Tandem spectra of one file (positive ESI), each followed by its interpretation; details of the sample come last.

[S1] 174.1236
strong (>30%): 174.124 [C7H16N3O2+ precursor]
medium (5-30%): 57.045 [C2H5N2+] 71.061 [C3H7N2+] 86.060 [C4H8NO+ (loss of C3H8N2O)] 87.044 [C4H7O2+ (loss of C3H9N3)] 104.071 [C4H10NO2+ (loss of C3H6N2)]
weak (<5%): 70.065 [C4H8N+] 86.096 [C5H12N+ (loss of C2H4N2O2)] 88.087 [C3H10N3+ (loss of C4H6O2)] 114.055 [C5H8NO2+ (loss of C2H8N2)] 116.071 [C5H10NO2+ (loss of C2H6N2)] 125.071 [C6H9N2O+ (loss of CH7NO)] 128.071 [C6H10NO2+ (loss of CH6N2)] 143.081 [C6H11N2O2+ (loss of CH5N)] 156.102 158.060
Result: C7H16N3O2+; most likely C7H15N3O2 as [M+H]+. No structure assigned. Class: Carboxylic acids and derivatives. Estimated probability 0.97. Elutes at 0.4 min.
Ranked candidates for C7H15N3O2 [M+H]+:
0.21 CN=C(NC)NCCCC(=O)O (in silico)
0.79 other

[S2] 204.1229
strong (>30%): 85.028 [C4H5O2+ acylcarnitine marker] 204.123 [C9H18NO4+ precursor]
medium (5-30%): 60.081 [C3H10N+ protonated trimethylamine] 145.049 [C6H9O4+ (piece *CC(CC(=O)O)OC(C)=O)]
weak (<5%): 100.076
Result: [M]+ of Acetylcarnitine (C9H18NO4); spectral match. CC(=O)OC(CC(=O)O)C[N+](C)(C)C. (Lipids and lipid-like molecules > Fatty Acyls). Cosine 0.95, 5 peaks. Elutes at 0.3 min.

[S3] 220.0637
strong (>30%): 88.039 [C3H6NO2+] 130.050 [C5H8NO3+ (loss of C3H6OS)]
medium (5-30%): 84.044 [C4H6NO+] 112.039 [C5H6NO2+] 157.076 158.060 175.086 203.081
Result: C8H14NO4S+; most likely C8H13NO4S as [M+H]+. No structure assigned. Class: Carboxylic acids and derivatives. Estimated probability 0.99. Elutes at 0.4 min.
Ranked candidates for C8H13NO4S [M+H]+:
0.19 N-acetyl-S-(1Z)-propenyl-cysteine-sulfoxide, CC=CS(=O)CC(NC(C)=O)C(=O)O
0.81 other

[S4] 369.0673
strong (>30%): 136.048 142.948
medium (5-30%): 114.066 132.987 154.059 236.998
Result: No confident match or formula. Elutes at 0.3 min.

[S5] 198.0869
strong (>30%): 110.071 [C5H8N3+ histidine immonium] 114.066 [C4H8N3O+ (loss of C4H4O2)] 156.064 171.088
medium (5-30%): 136.087 [C7H10N3+ (loss of CH2O3)] 152.082 [C7H10N3O+ (loss of CH2O2)] 156.077 [C6H10N3O2+ (loss of C2H2O)] 180.101 181.072 198.088 [C8H12N3O3+ precursor]
weak (<5%): 86.096 [C5H12N+] 122.043
Result: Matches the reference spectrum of N-Acetylhistidine. Formula C8H11N3O3, ion [M+H]+, structure n1c[nH]cc1CC(NC(C)=O)C(=O)O. Belongs to Organic acids and derivatives / Carboxylic acids and derivatives. Elutes at 0.3 min.

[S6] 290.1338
strong (>30%): 72.081 [C4H10N+] 118.086 [C5H12NO2+] 127.050 [C5H7N2O2+] 129.102 [C6H13N2O+] 145.061 [C5H9N2O3+] 173.056 [C6H9N2O4+] 226.119 [C10H16N3O3+ (loss of CH2O2 + H2O)]
medium (5-30%): 70.029 [C3H4NO+] 74.024 [C2H4NO2+] 84.044 [C4H6NO+] 85.028 [C4H5O2+] 99.055 [C4H7N2O+] 100.039 [C4H6NO2+] 117.066 [C4H9N2O2+] 128.034 [C5H6NO3+] 157.097 [C7H13N2O2+] 175.108 [C7H15N2O3+]
weak (<5%): 272.124 [C11H18N3O5+ (loss of H2O)]
Result: C11H20N3O6+; most likely C11H19N3O6 as [M+H]+. No structure assigned. Estimated probability 0.99. Elutes at 0.4 min.
Ranked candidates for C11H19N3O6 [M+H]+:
0.08 Asp-Gly-Val, CC(C)C(NC(=O)CNC(=O)C(N)CC(=O)O)C(=O)O
0.03 CC(C)C(NC(=O)CNC(=O)CC(N)C(=O)O)C(=O)O (in silico)
0.89 other

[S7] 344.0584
strong (>30%): 114.066 152.032 [C5H7NNaO3+] 167.031 [C6H8NaO4+] 170.042 [C5H9NNaO4+] 215.016 [C6H8NaO7+] 344.058 [C11H15NNaO10+ precursor]
medium (5-30%): 70.065 [C4H8N+] 86.060 [C4H8NO+] 127.086 147.047 168.035 182.081 [C9H12NO3+] 199.022 [C6H8NaO6+] 204.063 [C9H11NNaO3+] 280.117 284.019 308.112 326.122
Result: C11H15NNaO10+; most likely C11H15NO10 as [M+Na]+. No structure assigned. Class: Carboxylic acids and derivatives. Estimated probability 0.99. Elutes at 0.4 min.

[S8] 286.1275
strong (>30%): 85.028 [C4H5O2+] 125.023 [C6H5O3+] 209.044 [C10H9O5+ (loss of C3H11NO)] 286.128 [C13H20NO6+ precursor]
medium (5-30%): 60.081 [C3H10N+] 100.076 114.066 144.102 [C7H14NO2+] 153.041 169.134 227.055 [C10H11O6+ (loss of C3H9N)]
Result: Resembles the [M+H]+ spectrum of CAR 6:1;O2 (m/z 290.1598); the precursor differs by -H4. (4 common, 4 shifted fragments) Ion C13H20NO6+, neutral C13H19NO6. The scaffold is a hypothesis. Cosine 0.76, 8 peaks. Elutes at 0.4 min.

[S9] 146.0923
strong (>30%): 86.060 [C4H8NO+ (loss of CH4N2O)] 104.071 [C4H10NO2+ (loss of CH2N2)] 146.092 [C5H12N3O2+ precursor]
medium (5-30%): 61.011 87.044 [C4H7O2+ (loss of CH5N3)] 101.006 119.016
weak (<5%): 73.011
Result: C5H12N3O2+; most likely C5H11N3O2 as [M+H]+. No structure assigned. Estimated probability 0.95. Elutes at 0.4 min.
Ranked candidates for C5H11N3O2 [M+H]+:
0.22 4-guanidinobutanoic acid, NC(N)=NCCCC(=O)O
0.78 other

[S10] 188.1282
strong (>30%): 142.123 [C8H16NO+ (loss of CH2O2)] 147.025
medium (5-30%): 72.081 [C4H10N+] 84.081 [C5H10N+] 86.060 [C4H8NO+] 86.096 [C5H12N+] 100.076 [C5H10NO+ (loss of C4H8O2)] 119.030 126.091 [C7H12NO+ (loss of C2H6O2)] 128.071 [C6H10NO2+ (loss of C3H8O)] 130.086 [C6H12NO2+ (loss of C3H6O)] 137.041 161.052 165.036 170.081 171.149 179.062 188.127 [C9H18NO3+ precursor]
Result: C9H18NO3+; most likely C9H17NO3 as [M+H]+. No structure assigned. Estimated probability 0.97. Elutes at 0.4 min.

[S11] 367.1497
strong (>30%): 144.081 [C10H10N+] 156.081 [C11H10N+] 170.060 [C11H8NO+] 184.076 [C12H10NO+] 188.070 [C11H10NO2+] 202.086 [C12H12NO2+] 229.097 [C13H13N2O2+] 230.081 [C13H12NO3+] 247.107 [C13H15N2O3+]
medium (5-30%): 130.065 [C9H8N+] 168.081 [C12H10N+] 182.060 [C12H8NO+] 205.097 [C11H13N2O2+] 212.071 254.081 [C15H12NO3+] 258.112 [C15H16NO3+] 332.112 [C17H18NO6+ (loss of H2O + NH3)] 367.150 [C17H23N2O7+ precursor]
Result: Formula only (level 4): C17H22N2O7, [M+H]+. Elutes at 0.4 min.

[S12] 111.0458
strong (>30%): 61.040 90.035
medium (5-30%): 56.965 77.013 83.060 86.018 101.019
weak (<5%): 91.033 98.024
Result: No annotation. Elutes at 0.3 min.

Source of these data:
Organism or sample type: Homo sapiens
Acquired on: Q Exactive
Preparation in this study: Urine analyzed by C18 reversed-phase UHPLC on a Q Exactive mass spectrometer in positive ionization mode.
Clinical group: type 1 diabetes
Material: urine
Method: C18 RP-UHPLC positive mode, Q Exactive
Data set: SEED Grants - - Urine
